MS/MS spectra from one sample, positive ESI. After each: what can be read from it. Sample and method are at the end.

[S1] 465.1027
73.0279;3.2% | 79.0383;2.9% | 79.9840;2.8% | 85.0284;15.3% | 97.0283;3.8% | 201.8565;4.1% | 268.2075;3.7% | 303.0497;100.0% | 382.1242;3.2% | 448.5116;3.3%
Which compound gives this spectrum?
Composition C21H21O12+; not identified further. Class: Flavonoids. tR 1.2 min.

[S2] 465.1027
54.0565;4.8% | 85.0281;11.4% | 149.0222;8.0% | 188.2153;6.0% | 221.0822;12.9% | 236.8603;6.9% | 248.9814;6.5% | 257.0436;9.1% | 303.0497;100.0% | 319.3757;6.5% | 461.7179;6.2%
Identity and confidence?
Peaks explained: 303.0497 C15H11O7+, 257.0436 C14H9O5+, 85.0281 C4H5O2+. Composition C21H21O12+; not identified further. tR 1.2 min.

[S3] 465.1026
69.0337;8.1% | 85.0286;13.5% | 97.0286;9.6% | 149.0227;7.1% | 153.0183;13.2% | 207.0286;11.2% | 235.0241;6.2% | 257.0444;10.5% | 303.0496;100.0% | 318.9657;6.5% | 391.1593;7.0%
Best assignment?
[M+H]+ of C21H20O12. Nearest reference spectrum Hyperoside, O=c1c(OC2OC(CO)C(O)C(O)C2O)c(-c2ccc(O)c(O)c2)oc2cc(O)cc(O)c12; the fit is partial, so an isomer is as likely. Ambiguous: Isoquercitroside (O=c1c(OC2OC(C(O)CO)C(O)C2O)c(-c2ccc(O)c(O)c2)oc2cc(O)cc(O)c12) fits too. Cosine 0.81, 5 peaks. tR 1.1 min.

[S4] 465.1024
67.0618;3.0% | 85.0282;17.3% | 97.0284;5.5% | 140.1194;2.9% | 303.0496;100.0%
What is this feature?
Composition C21H21O12+; not identified further. Class: Flavonoids. tR 1.1 min.

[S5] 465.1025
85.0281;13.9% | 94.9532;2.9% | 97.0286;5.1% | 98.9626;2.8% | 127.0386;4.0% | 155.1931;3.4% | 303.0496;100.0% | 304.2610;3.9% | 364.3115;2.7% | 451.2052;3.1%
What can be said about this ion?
Composition C21H21O12+; not identified further. tR 1.2 min.

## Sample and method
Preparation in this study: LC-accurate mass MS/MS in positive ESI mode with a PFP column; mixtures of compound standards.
Method: positive ESI, PFP column
Run type: standard
Material: mixture of reference compounds (metabolites and exposome chemicals)
Data set: 2022 CASMI Contest - Raw Data
Repository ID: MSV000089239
